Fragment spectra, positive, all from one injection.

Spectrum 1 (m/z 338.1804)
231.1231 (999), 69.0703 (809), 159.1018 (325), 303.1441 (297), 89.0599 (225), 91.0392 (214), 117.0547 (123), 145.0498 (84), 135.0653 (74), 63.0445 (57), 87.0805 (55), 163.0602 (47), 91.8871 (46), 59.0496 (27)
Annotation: Ion C14H28NO8+, likely [M+NH4]+ of C14H24O8; structure open. RT = 7.7 min.
Peak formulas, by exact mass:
- 303.1441: C14H23O7+ (loss of H2O + NH3)
- 231.1231: C11H19O5+
- 163.0602: C6H11O5+
- 159.1018: C8H15O3+
- 145.0498: C6H9O4+
- 135.0653: C5H11O4+
- 117.0547: C5H9O3+
- 91.0392: C3H7O3+
- 89.0599: C4H9O2+
- 87.0805: C5H11O+
- 69.0703: C5H9+
- 63.0445: C2H7O2+

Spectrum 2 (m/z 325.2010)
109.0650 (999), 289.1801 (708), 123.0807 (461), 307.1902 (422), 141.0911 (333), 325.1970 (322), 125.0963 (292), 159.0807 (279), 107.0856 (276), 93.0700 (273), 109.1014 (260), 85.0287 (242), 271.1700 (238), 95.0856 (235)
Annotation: The ion is C18H29O5+. RT = 7.8 min.
Peak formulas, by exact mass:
- 307.1902: C18H27O4+ (loss of H2O)
- 289.1801: C18H25O3+ (loss of 2 H2O)
- 271.1700: C18H23O2+ (loss of 3 H2O)
- 159.0807: C11H11O+
- 141.0911: C8H13O2+
- 125.0963: C8H13O+
- 123.0807: C8H11O+
- 109.1014: C8H13+
- 109.0650: C7H9O+
- 107.0856: C8H11+
- 95.0856: C7H11+
- 93.0700: C7H9+
- 85.0287: C4H5O2+

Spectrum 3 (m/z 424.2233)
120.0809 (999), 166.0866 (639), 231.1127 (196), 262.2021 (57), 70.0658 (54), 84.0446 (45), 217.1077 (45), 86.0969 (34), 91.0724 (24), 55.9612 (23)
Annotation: C24H30N3O4+ fits the precursor and fragments; [M+H]+ of C24H29N3O4. Structure not assigned. RT = 7.8 min.
Peak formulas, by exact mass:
- 231.1127: C13H15N2O2+
- 166.0866: C9H12NO2+
- 120.0809: C8H10N+
- 84.0446: C4H6NO+
- 70.0658: C4H8N+

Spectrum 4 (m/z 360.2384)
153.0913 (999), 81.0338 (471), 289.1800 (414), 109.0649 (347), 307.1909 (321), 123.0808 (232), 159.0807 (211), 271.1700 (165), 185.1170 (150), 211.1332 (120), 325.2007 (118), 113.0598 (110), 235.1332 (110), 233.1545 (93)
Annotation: Ion C18H34NO6+, likely [M+NH4]+ of C18H30O6; structure open. RT = 7.8 min.
Peak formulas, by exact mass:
- 325.2007: C18H29O5+ (loss of H2O + NH3)
- 307.1909: C18H27O4+ (loss of 2 H2O + NH3)
- 289.1800: C18H25O3+ (loss of H9NO3)
- 271.1700: C18H23O2+ (loss of H11NO4)
- 233.1545: C15H21O2+
- 211.1332: C12H19O3+
- 185.1170: C10H17O3+
- 159.0807: C11H11O+
- 153.0913: C9H13O2+
- 123.0808: C8H11O+
- 113.0598: C6H9O2+
- 109.0649: C7H9O+
- 81.0338: C5H5O+

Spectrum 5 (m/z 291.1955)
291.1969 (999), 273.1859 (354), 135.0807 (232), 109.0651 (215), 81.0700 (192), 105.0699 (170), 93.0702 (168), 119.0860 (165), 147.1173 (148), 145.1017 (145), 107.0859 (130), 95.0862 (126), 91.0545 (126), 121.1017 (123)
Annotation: The ion is C18H27O3+. RT = 7.9 min.
Peak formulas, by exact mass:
- 291.1969: C18H27O3+ (precursor)
- 273.1859: C18H25O2+ (loss of H2O)
- 147.1173: C11H15+
- 145.1017: C11H13+
- 135.0807: C9H11O+
- 121.1017: C9H13+
- 119.0860: C9H11+
- 109.0651: C7H9O+
- 107.0859: C8H11+
- 105.0699: C8H9+
- 95.0862: C7H11+
- 93.0702: C7H9+
- 91.0545: C7H7+
- 81.0700: C6H9+

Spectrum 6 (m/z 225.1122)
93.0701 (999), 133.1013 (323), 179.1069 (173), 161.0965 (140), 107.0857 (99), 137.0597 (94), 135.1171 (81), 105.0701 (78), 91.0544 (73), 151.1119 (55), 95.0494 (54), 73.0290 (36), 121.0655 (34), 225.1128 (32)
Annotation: The ion is C12H17O4+. RT = 7.9 min.
Peak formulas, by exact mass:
- 225.1128: C12H17O4+ (precursor)
- 179.1069: C11H15O2+ (loss of CH2O2)
- 161.0965: C11H13O+ (loss of CH2O2 + H2O)
- 151.1119: C10H15O+ (loss of C2H2O3)
- 137.0597: C8H9O2+ (loss of C4H8O2)
- 135.1171: C10H15+ (loss of C2H2O4)
- 133.1013: C10H13+ (loss of C2H4O4)
- 107.0857: C8H11+
- 105.0701: C8H9+
- 95.0494: C6H7O+
- 93.0701: C7H9+
- 91.0544: C7H7+

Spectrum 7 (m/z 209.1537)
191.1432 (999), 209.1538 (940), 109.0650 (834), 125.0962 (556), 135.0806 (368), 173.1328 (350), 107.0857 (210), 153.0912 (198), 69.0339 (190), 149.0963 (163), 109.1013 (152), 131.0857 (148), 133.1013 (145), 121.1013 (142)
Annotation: The ion is C13H21O2+. RT = 8.0 min.
Peak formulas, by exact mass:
- 209.1538: C13H21O2+ (precursor)
- 191.1432: C13H19O+ (loss of H2O)
- 173.1328: C13H17+ (loss of 2 H2O)
- 153.0912: C9H13O2+ (loss of C4H8)
- 149.0963: C10H13O+ (loss of C3H8O)
- 135.0806: C9H11O+ (loss of C4H10O)
- 133.1013: C10H13+ (loss of C3H8O2)
- 131.0857: C10H11+ (loss of C3H10O2)
- 125.0962: C8H13O+ (loss of C5H8O)
- 121.1013: C9H13+ (loss of C4H8O2)
- 109.1013: C8H13+
- 109.0650: C7H9O+
- 107.0857: C8H11+
- 69.0339: C4H5O+

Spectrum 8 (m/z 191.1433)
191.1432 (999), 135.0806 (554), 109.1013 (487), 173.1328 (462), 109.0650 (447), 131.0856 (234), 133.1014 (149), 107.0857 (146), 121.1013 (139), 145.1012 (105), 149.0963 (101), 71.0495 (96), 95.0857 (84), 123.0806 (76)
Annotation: The ion is C13H19O+. RT = 8.0 min.
Peak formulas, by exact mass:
- 191.1432: C13H19O+ (precursor)
- 173.1328: C13H17+ (loss of H2O)
- 149.0963: C10H13O+ (loss of C3H6)
- 145.1012: C11H13+ (loss of C2H6O)
- 135.0806: C9H11O+ (loss of C4H8)
- 133.1014: C10H13+ (loss of C3H6O)
- 131.0856: C10H11+ (loss of C3H8O)
- 123.0806: C8H11O+ (loss of C5H8)
- 121.1013: C9H13+ (loss of C4H6O)
- 109.1013: C8H13+ (loss of C5H6O)
- 109.0650: C7H9O+ (loss of C6H10)
- 107.0857: C8H11+ (loss of C5H8O)
- 95.0857: C7H11+ (loss of C6H8O)
- 71.0495: C4H7O+

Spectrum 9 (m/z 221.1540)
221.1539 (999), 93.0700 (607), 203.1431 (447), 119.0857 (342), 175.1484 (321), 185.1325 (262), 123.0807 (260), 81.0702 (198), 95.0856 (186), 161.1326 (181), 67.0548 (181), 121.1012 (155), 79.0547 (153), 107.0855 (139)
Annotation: The ion is C14H21O2+. RT = 8.0 min.
Peak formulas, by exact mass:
- 221.1539: C14H21O2+ (precursor)
- 203.1431: C14H19O+ (loss of H2O)
- 185.1325: C14H17+ (loss of 2 H2O)
- 175.1484: C13H19+ (loss of CH2O2)
- 161.1326: C12H17+ (loss of C2H4O2)
- 123.0807: C8H11O+ (loss of C6H10O)
- 121.1012: C9H13+
- 119.0857: C9H11+
- 107.0855: C8H11+
- 95.0856: C7H11+
- 93.0700: C7H9+
- 81.0702: C6H9+
- 79.0547: C6H7+
- 67.0548: C5H7+

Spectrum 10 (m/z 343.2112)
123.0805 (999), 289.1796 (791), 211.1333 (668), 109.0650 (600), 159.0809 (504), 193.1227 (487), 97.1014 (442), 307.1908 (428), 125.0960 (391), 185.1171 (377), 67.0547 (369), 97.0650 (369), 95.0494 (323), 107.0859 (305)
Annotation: The ion is C18H31O6+. RT = 8.1 min.
Peak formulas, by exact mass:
- 307.1908: C18H27O4+ (loss of 2 H2O)
- 289.1796: C18H25O3+ (loss of 3 H2O)
- 211.1333: C12H19O3+
- 193.1227: C12H17O2+
- 185.1171: C10H17O3+
- 159.0809: C11H11O+
- 125.0960: C8H13O+
- 123.0805: C8H11O+
- 109.0650: C7H9O+
- 107.0859: C8H11+
- 97.1014: C7H13+
- 97.0650: C6H9O+
- 95.0494: C6H7O+
- 67.0547: C5H7+

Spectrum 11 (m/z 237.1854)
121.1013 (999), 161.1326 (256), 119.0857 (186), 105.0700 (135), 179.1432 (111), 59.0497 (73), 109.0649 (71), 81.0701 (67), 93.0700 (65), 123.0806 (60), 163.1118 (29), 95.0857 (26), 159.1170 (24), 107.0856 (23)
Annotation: The ion is C15H25O2+. RT = 8.1 min.
Peak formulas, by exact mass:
- 179.1432: C12H19O+ (loss of C3H6O)
- 161.1326: C12H17+ (loss of C3H8O2)
- 123.0806: C8H11O+
- 121.1013: C9H13+
- 119.0857: C9H11+
- 109.0649: C7H9O+
- 105.0700: C8H9+
- 93.0700: C7H9+
- 81.0701: C6H9+
- 59.0497: C3H7O+

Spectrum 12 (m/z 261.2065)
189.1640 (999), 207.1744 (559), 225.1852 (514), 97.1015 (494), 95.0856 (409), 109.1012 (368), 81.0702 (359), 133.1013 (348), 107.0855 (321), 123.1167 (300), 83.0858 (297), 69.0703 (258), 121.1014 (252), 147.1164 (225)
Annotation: Level 3: related to the [M+H-H2O]+ ion of a known compound, CC1CCC2(CO)C(C(=O)O)=CCCC2C1(C)CCC(CO)CCO, with -C6H4 (-76.0313 Da). That gives C14H29O4+. The link is tentative. RT = 8.2 min.
Peak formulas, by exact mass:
- 225.1852: C14H25O2+ (loss of 2 H2O)
- 207.1744: C14H23O+ (loss of 3 H2O)
- 189.1640: C14H21+ (loss of H8O4)
- 147.1164: C11H15+
- 133.1013: C10H13+
- 123.1167: C9H15+
- 121.1014: C9H13+
- 109.1012: C8H13+
- 107.0855: C8H11+
- 97.1015: C7H13+
- 95.0856: C7H11+
- 83.0858: C6H11+
- 81.0702: C6H9+
- 69.0703: C5H9+

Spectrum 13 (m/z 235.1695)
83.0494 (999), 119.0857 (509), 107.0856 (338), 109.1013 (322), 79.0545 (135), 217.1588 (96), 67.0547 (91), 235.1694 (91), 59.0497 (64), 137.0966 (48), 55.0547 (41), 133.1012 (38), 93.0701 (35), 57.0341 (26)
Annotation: The ion is C15H23O2+. RT = 8.2 min.
Peak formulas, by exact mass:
- 235.1694: C15H23O2+ (precursor)
- 217.1588: C15H21O+ (loss of H2O)
- 137.0966: C9H13O+ (loss of C6H10O)
- 119.0857: C9H11+
- 109.1013: C8H13+
- 107.0856: C8H11+
- 83.0494: C5H7O+
- 79.0545: C6H7+
- 67.0547: C5H7+
- 59.0497: C3H7O+
- 55.0547: C4H7+

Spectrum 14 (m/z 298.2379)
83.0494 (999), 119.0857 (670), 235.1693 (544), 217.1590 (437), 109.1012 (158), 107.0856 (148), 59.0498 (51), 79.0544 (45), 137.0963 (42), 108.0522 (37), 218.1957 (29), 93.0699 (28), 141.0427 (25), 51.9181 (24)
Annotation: Ion C17H32NO3+, likely [M+NH4]+ of C17H28O3; structure open. RT = 8.2 min.
Peak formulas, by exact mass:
- 235.1693: C15H23O2+ (loss of C2H9NO)
- 217.1590: C15H21O+ (loss of C2H11NO2)
- 137.0963: C9H13O+
- 119.0857: C9H11+
- 109.1012: C8H13+
- 107.0856: C8H11+
- 83.0494: C5H7O+
- 79.0544: C6H7+
- 59.0498: C3H7O+

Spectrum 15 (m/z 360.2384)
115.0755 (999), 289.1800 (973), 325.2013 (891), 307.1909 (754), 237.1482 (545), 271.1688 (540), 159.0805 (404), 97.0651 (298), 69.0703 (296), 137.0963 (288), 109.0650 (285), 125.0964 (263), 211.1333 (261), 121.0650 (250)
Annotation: Ion C18H34NO6+, likely [M+NH4]+ of C18H30O6; structure open. RT = 8.2 min.
Peak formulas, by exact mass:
- 325.2013: C18H29O5+ (loss of H2O + NH3)
- 307.1909: C18H27O4+ (loss of 2 H2O + NH3)
- 289.1800: C18H25O3+ (loss of H9NO3)
- 271.1688: C18H23O2+ (loss of H11NO4)
- 211.1333: C12H19O3+
- 159.0805: C11H11O+
- 137.0963: C9H13O+
- 125.0964: C8H13O+
- 121.0650: C8H9O+
- 115.0755: C6H11O2+
- 109.0650: C7H9O+
- 97.0651: C6H9O+
- 69.0703: C5H9+

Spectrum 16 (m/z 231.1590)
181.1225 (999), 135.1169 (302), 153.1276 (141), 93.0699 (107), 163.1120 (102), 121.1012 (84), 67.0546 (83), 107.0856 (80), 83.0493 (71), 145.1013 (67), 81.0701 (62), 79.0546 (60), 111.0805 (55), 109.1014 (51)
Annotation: Ion C12H23O4+, likely [M+H]+ of C12H22O4; structure open. RT = 8.2 min.
Peak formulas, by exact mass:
- 181.1225: C11H17O2+ (loss of CH6O2)
- 163.1120: C11H15O+ (loss of CH8O3)
- 153.1276: C10H17O+ (loss of C2H6O3)
- 145.1013: C11H13+ (loss of CH10O4)
- 135.1169: C10H15+ (loss of C2H8O4)
- 121.1012: C9H13+
- 111.0805: C7H11O+
- 109.1014: C8H13+
- 107.0856: C8H11+
- 93.0699: C7H9+
- 83.0493: C5H7O+
- 81.0701: C6H9+
- 79.0546: C6H7+
- 67.0546: C5H7+

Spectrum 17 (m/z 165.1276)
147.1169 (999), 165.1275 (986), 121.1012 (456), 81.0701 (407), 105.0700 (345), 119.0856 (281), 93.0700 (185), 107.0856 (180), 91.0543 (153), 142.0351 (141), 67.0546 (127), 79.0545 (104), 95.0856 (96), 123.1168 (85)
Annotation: The ion is C11H17O+. Class: Organooxygen compounds. RT = 8.3 min.
Peak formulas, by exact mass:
- 165.1275: C11H17O+ (precursor)
- 147.1169: C11H15+ (loss of H2O)
- 123.1168: C9H15+ (loss of C2H2O)
- 121.1012: C9H13+ (loss of C2H4O)
- 119.0856: C9H11+ (loss of C2H6O)
- 107.0856: C8H11+ (loss of C3H6O)
- 105.0700: C8H9+ (loss of C3H8O)
- 95.0856: C7H11+ (loss of C4H6O)
- 93.0700: C7H9+ (loss of C4H8O)
- 91.0543: C7H7+ (loss of C4H10O)
- 81.0701: C6H9+ (loss of C5H8O)
- 79.0545: C6H7+ (loss of C5H10O)
- 67.0546: C5H7+ (loss of C6H10O)

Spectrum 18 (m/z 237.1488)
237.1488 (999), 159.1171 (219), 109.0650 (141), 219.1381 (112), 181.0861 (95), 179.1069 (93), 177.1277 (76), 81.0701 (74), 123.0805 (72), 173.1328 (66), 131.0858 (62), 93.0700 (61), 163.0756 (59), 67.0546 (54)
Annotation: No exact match. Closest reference: Dihydroartemisinin, CC1CCC2C(C)C(O)OC3OC4(C)CCC1C32OO4 ([M+H-2H2O]+ 249.1485), shifted by -12.0000 (-C). That gives C14H21O3+. The scaffold is a hypothesis. May be an in-source fragment of scan 15. RT = 8.3 min.
Peak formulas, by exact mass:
- 237.1488: C14H21O3+ (precursor)
- 219.1381: C14H19O2+ (loss of H2O)
- 179.1069: C11H15O2+ (loss of C3H6O)
- 177.1277: C12H17O+ (loss of C2H4O2)
- 173.1328: C13H17+ (loss of CH2O2 + H2O)
- 159.1171: C12H15+ (loss of C2H6O3)
- 131.0858: C10H11+
- 123.0805: C8H11O+
- 109.0650: C7H9O+
- 93.0700: C7H9+
- 81.0701: C6H9+
- 67.0546: C5H7+

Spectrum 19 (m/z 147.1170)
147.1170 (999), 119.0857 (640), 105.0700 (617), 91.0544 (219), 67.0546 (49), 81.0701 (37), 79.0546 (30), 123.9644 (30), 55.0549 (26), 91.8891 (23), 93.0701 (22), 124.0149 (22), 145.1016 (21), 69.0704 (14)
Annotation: The ion is C11H15+. RT = 8.3 min.
Peak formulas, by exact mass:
- 147.1170: C11H15+ (precursor)
- 119.0857: C9H11+ (loss of C2H4)
- 105.0700: C8H9+ (loss of C3H6)
- 91.0544: C7H7+ (loss of C4H8)
- 81.0701: C6H9+ (loss of C5H6)
- 79.0546: C6H7+ (loss of C5H8)
- 67.0546: C5H7+ (loss of C6H8)

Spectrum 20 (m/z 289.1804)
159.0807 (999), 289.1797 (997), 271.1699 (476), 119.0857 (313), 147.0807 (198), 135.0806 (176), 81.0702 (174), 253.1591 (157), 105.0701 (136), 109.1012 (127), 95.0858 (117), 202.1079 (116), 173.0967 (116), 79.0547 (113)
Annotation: The ion is C18H25O3+. RT = 8.3 min.
Peak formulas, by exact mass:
- 289.1797: C18H25O3+ (precursor)
- 271.1699: C18H23O2+ (loss of H2O)
- 253.1591: C18H21O+ (loss of 2 H2O)
- 173.0967: C12H13O+
- 159.0807: C11H11O+
- 147.0807: C10H11O+
- 135.0806: C9H11O+
- 119.0857: C9H11+
- 109.1012: C8H13+
- 105.0701: C8H9+
- 95.0858: C7H11+
- 81.0702: C6H9+
- 79.0547: C6H7+

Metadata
Organism: Bacteroides thetaiotaomicron
Acquired on: Q Exactive
Time: 0 h
Medium: PSB
Strain: VPI-5482
Method: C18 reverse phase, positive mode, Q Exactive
Treatment: Pickles extract
Extract: C18 SPE, methanol-water (1:1)
Title: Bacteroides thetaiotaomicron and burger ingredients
